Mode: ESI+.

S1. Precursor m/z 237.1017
237.1020 , 999 = precursor / 219.0913 , 9 = C15H11N2+ (loss of H2O) / 209.1075 , 96 = C14H13N2+ (loss of CO) /
144.0445 , 189 = C9H6NO+ (loss of C6H7N) / 120.0446 , 96 = C7H6NO+ (loss of C8H7N) / 94.0656 , 141 = C6H8N+ (loss of C9H5NO) /
93.0579 , 58 = C6H7N+• / 92.0501 , 31 = C6H6N+ (loss of C9H7NO)
Interpretation: C15H13N2O+; most likely C15H12N2O as [M+H]+. No structure assigned. Confidence 0.93. RT = 1.7 min.
Chance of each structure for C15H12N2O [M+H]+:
  1-(1H-indol-3-yl)-2-pyridin-3-ylethanone, O=C(Cc1cccnc1)c1c[nH]c2ccccc12, p=14%
  1-(1H-indol-2-yl)-2-pyridin-3-ylethanone, O=C(Cc1cccnc1)c1cc2ccccc2[nH]1, p=4%
  none of these, p=82%

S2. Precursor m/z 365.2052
365.2041 , 999 = precursor / 326.0856 , 44 / 266.1360 , 587 = C12H21NNaO4+ (loss of C5H9NO) /
252.1549 , 52 / 252.1210 , 88 = C11H19NNaO4+ (loss of C6H11NO) / 221.8763 , 120 /
153.0524 , 91 = C6H10NaO3+
Interpretation: C17H30N2NaO5+; most likely C17H30N2O5 as [M+Na]+. No structure assigned. Likely class: Carboxylic acids and derivatives. Confidence 0.96. RT = 4.0 min.
Chance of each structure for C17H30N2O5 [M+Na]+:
  CC(C)CC(=O)C(=O)NC(CC(C)C)C(=O)NC(C(=O)O)C(C)C (in silico), p=10%
  CCC(C)C(NC(=O)C(=O)CC(C)C)C(=O)NC(C(=O)O)C(C)C (in silico), p=6%
  none of these, p=84%

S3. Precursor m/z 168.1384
168.1383 , 402 = precursor / 150.1279 , 57 = C10H16N+ (loss of H2O) / 140.1435 , 217 = C9H18N+ (loss of CO) /
140.1267 , 90 / 139.9825 , 100 / 126.0915 , 65 = C7H12NO+ (loss of C3H6) /
116.9667 , 133 / 112.0762 , 89 = C6H10NO+ (loss of C4H8) / 99.0807 , 46 = C6H11O+ (loss of C4H7N) /
98.0969 , 80 = C6H12N+ (loss of C4H6O) / 98.0602 , 41 = C5H8NO+ (loss of C5H10) / 95.0497 , 64 = C6H7O+ (loss of C4H11N) /
94.0655 , 53 = C6H8N+ (loss of C4H10O) / 84.0813 , 999 = C5H10N+ (loss of C5H8O) / 83.0497 , 40 = C5H7O+ (loss of C5H11N) /
81.0704 , 134 = C6H9+ (loss of C4H9NO) / 72.0814 , 58 = C4H10N+ (loss of C6H8O) / 70.0658 , 130 = C4H8N+ (loss of C6H10O) /
69.0705 , 51 = C5H9+ (loss of C5H9NO) / 67.0550 , 69 = C5H7+ (loss of C5H11NO) / 57.0706 , 160 = C4H9+ (loss of C6H9NO) /
55.0549 , 54 = C4H7+ (loss of C6H11NO)
Interpretation: The ion is C10H18NO+. Confidence 1.00. RT = 2.0 min

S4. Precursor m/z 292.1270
292.1266 , 999 = precursor / 274.1006 , 14 / 264.1497 , 35 /
257.1292 , 12 / 246.0946 , 11 / 229.1342 , 12 /
178.0841 , 105 = C8H13NNaO2+ (loss of C4H6N2O2) / 161.0540 , 14 = C3H10N2NaO4+ (loss of C9H9N) / 160.0505 , 16 = C8H6N3O+ (loss of C4H13NaO3) /
149.0895 , 12 / 145.0483 , 10 / 109.0376 , 61 = C3H6N2NaO+ (loss of C9H13NO3) /
105.0704 , 18 = C8H9+ (loss of C4H10N3NaO4) / 74.0972 , 250 = C4H12N+
Interpretation: The ion is C12H19N3NaO4+. Likely class: Carboxylic acids and derivatives. Another ion of the same compound would help confirm this. Confidence 0.93. RT = 2.0 min

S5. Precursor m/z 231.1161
231.1135 , 47 / 183.1129 , 999 = C9H15N2O2+ (loss of CH4S) / 155.1179 , 194 = C8H15N2O+ (loss of C2H4OS) /
138.0915 , 42 = C8H12NO+ (loss of C2H7NOS) / 127.0868 , 111 = C6H11N2O+ (loss of C4H8OS) / 113.0713 , 49 = C5H9N2O+ (loss of C5H10OS) /
101.0714 , 44 = C4H9N2O+ (loss of C6H10OS)
Interpretation: The ion is C10H19N2O2S+. Likely class: Carboximidic acids and derivatives. Confidence 1.00. RT = 1.6 min

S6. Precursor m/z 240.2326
240.2323 , 999 = precursor / 214.0686 , 38 / 183.1737 , 70 /
178.1007 , 47 / 109.1011 , 59 = C8H13+ (loss of C7H17NO) / 95.0859 , 131 = C7H11+ (loss of C8H19NO) /
85.1010 , 53 = C6H13+ (loss of C9H17NO) / 81.0703 , 69 = C6H9+ (loss of C9H21NO) / 77.9487 , 40 /
71.0859 , 102 = C5H11+ (loss of C10H19NO) / 57.0704 , 120 = C4H9+ (loss of C11H21NO)
Interpretation: The ion is C15H30NO+. Possibly formed in the source. Confidence 1.00. RT = 4.0 min

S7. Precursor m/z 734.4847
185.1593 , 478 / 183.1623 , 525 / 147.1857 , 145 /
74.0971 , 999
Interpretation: Not annotated. RT = 2.8 min

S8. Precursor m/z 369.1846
359.1102 , 59 / 341.0994 , 149 / 333.1628 , 60 /
296.1968 , 59 / 285.1597 , 225 = C17H21N2O2+ (loss of CH8O2S) / 282.1159 , 422 = C14H20NO3S+ (loss of C4H9NO) /
264.1046 , 106 / 249.1590 , 163 / 246.0950 , 217 /
207.1501 , 263 = C12H19N2O+ (loss of C6H10O3S) / 198.0919 , 288 = C13H12NO+ (loss of C5H17NO3S) / 192.1017 , 77 = C11H14NO2+ (loss of C7H15NO2S) /
186.0948 , 56 = C9H16NOS+ (loss of C9H13NO3) / 163.0426 , 249 = C6H11O3S+ / 162.1272 , 47 = C11H16N+ /
162.0915 , 477 = C10H12NO+ / 158.0599 , 43 = C10H8NO+ / 145.0318 , 115 = C6H9O2S+ /
144.0803 , 47 = C10H10N+ / 134.0961 , 73 = C9H12N+ / 132.0814 , 199 = C9H10N+ /
127.0212 , 246 = C6H7OS+ / 120.0811 , 999 = C8H10N+ / 102.0915 , 69 = C5H12NO+ /
97.0284 , 66 = C5H5O2+ / 91.0545 , 132 = C7H7+ / 91.0218 , 150 = C3H7OS+ /
75.0267 , 102 = C3H7S+ / 74.0971 , 262 = C4H12N+ / 72.0811 , 52 = C4H10N+ /
70.0657 , 67 = C4H8N+ / 69.0338 , 44 = C4H5O+ / 61.0113 , 349 = C2H5S+ /
60.0815 , 56 = C3H10N+
Interpretation: C18H29N2O4S+; most likely C18H28N2O4S as [M+H]+. No structure assigned. Likely class: Carboxylic acids and derivatives. Confidence 0.93. RT = 2.1 min

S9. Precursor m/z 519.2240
303.3400 , 42 / 272.2487 , 43 / 261.1238 , 999 = C14H17N2O3+ /
261.0930 , 41 / 259.1071 , 253 / 233.1278 , 76 /
231.1120 , 77 / 217.9884 , 79 / 217.9626 , 140 /
155.0810 , 130 = C7H11N2O2+ / 153.0665 , 174 = C7H9N2O2+ / 152.0587 , 42 /
147.0427 , 83 / 136.0758 , 353 = C8H10NO+ / 125.0708 , 77 = C6H9N2O+ /
107.0495 , 237 = C7H7O+ / 70.0658 , 504 = C4H8N+
Interpretation: C28H31N4O6+; most likely C28H30N4O6 as [M+H]+. No structure assigned. Likely class: Carboxylic acids and derivatives. Confidence 0.91. RT = 1.0 min

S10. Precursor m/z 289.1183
261.1033 , 58 / 229.0975 , 214 = C13H13N2O2+ (loss of C2H4O2) / 205.0973 , 46 = C11H13N2O2+ (loss of C4H4O2) /
188.0708 , 473 = C11H10NO2+ (loss of C4H7NO2) / 186.0550 , 874 = C11H8NO2+ (loss of C4H9NO2) / 172.0946 , 97 /
171.0910 , 66 / 159.0912 , 134 = C10H11N2+ (loss of C5H6O4) / 148.0758 , 705 = C9H10NO+ (loss of C6H7NO3) /
146.0600 , 98 = C9H8NO+ (loss of C6H9NO3) / 144.0445 , 999 = C9H6NO+ (loss of C6H11NO3) / 130.0662 , 65 = C9H8N+ (loss of C6H9NO4) /
104.0710 , 182 = C4H10NO2+ (loss of C11H7NO2) / 87.0444 , 75 = C4H7O2+ / 86.0604 , 82 = C4H8NO+ /
72.0812 , 44 = C4H10N+ / 57.0707 , 50 = C4H9+
Interpretation: C15H17N2O4+; most likely C15H16N2O4 as [M+H]+. No structure assigned. Confidence 0.98. RT = 3.1 min

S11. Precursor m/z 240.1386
240.1381 , 166 = precursor / 122.0968 , 410 = C8H12N+ (loss of C8H6O) / 121.0285 , 43 /
105.0703 , 999 = C8H9+ (loss of C8H9NO) / 91.0549 , 230 = C7H7+ (loss of C9H11NO)
Interpretation: The ion is C16H18NO+. Likely class: Benzene and substituted derivatives. Confidence 1.00. RT = 3.8 min

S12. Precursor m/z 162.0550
162.0550 , 591 = precursor / 145.0480 , 54 / 144.0445 , 166 = C9H6NO+ (loss of H2O) /
138.9861 , 81 / 134.0601 , 58 = C8H8NO+ (loss of CO) / 119.0689 , 105 /
118.0654 , 999 = C8H8N+ (loss of CO2) / 116.0707 , 47 / 116.0499 , 68 = C8H6N+ (loss of CH2O2) /
91.0546 , 62 = C7H7+ (loss of C2HNO2)
Interpretation: C9H8NO2+; most likely C9H7NO2 as [M+H]+. No structure assigned. Confidence 0.87. RT = 2.2 min

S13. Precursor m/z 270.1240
270.1230 , 623 = precursor / 253.0972 , 65 = C15H13N2O2+ (loss of NH3) / 252.1131 , 999 = C15H14N3O+ (loss of H2O) /
225.1031 , 75 = C14H13N2O+ (loss of CH3NO) / 224.1438 , 128 / 224.0819 , 56 = C13H10N3O+ (loss of C2H6O) /
156.0808 , 918 = C11H10N+ (loss of C4H6N2O2) / 105.0703 , 505 = C8H9+ (loss of C7H7N3O2) / 91.0550 , 62 = C7H7+ (loss of C8H9N3O2) /
69.0706 , 89 = C5H9+
Interpretation: The ion is C15H16N3O2+. Confidence 0.99. RT = 2.3 min

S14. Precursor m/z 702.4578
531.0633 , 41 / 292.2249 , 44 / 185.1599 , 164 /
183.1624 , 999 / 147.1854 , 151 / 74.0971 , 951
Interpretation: No confident match or formula. RT = 1.2 min

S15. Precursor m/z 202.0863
202.0864 , 442 = precursor / 184.0758 , 999 = C12H10NO+ (loss of H2O) / 160.0757 , 73 = C10H10NO+ (loss of C2H2O) /
156.0809 , 65 = C11H10N+ (loss of CH2O2)
Interpretation: Formula C12H11NO2 ([M+H]+), rings plus double bonds: 8. No structure assigned. RT = 3.0 min

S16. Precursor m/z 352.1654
310.1563 , 43 = C18H20N3O2+ (loss of C2H2O) / 193.0974 , 577 = C10H13N2O2+ (loss of C10H9NO) / 165.1024 , 999 = C9H13N2O+ (loss of C11H9NO2) /
121.0652 , 105 = C8H9O+ / 120.0448 , 51 = C7H6NO+ / 74.0972 , 70 = C4H12N+ /
70.0658 , 160 = C4H8N+
Interpretation: Best ion formula, uncertain: C20H22N3O3+. Another ion of the same compound would help confirm this. Confidence 0.62. RT = 2.7 min

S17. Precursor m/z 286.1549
286.1553 , 490 = precursor / 269.1277 , 41 / 241.1338 , 108 = C15H17N2O+ (loss of CH3NO) /
179.1180 , 41 = C10H15N2O+ (loss of C6H5NO) / 175.0868 , 371 = C10H11N2O+ (loss of C6H9NO) / 165.0658 , 44 = C8H9N2O2+ (loss of C8H11N) /
158.0603 , 129 = C10H8NO+ (loss of C6H12N2O) / 141.0660 , 257 = C6H9N2O2+ (loss of C10H11N) / 130.0654 , 53 = C9H8N+ (loss of C7H12N2O2) /
113.0715 , 63 = C5H9N2O+ (loss of C11H11NO) / 86.0607 , 41 = C4H8NO+ / 84.0814 , 999 = C5H10N+ /
74.0970 , 46 = C4H12N+ / 70.0660 , 49 = C4H8N+
Interpretation: C16H20N3O2+; most likely C16H19N3O2 as [M+H]+. No structure assigned. Confidence 0.87. RT = 1.7 min.
Chance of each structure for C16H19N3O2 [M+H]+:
  NC1(C(=O)NCc2cc(=O)[nH]c3ccccc23)CCCC1, p=11%
  N-[(2-oxo-1H-quinolin-4-yl)methyl]piperidine-2-carboxamide, O=C(NCc1cc(=O)[nH]c2ccccc12)C1CCCCN1, p=5%
  none of these, p=84%

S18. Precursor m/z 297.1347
297.1344 , 999 = precursor / 252.1133 , 928 = C15H14N3O+ (loss of CH3NO) / 209.1075 , 333 = C14H13N2+ (loss of C2H4N2O2)
Interpretation: Best ion formula, uncertain: C16H17N4O2+. Confidence 0.67. RT = 1.7 min

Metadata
Species: Bacillus subtilis
Treatment: untreated control
Data set: ChemProp2-Xenobiotic Metabolism
Accession: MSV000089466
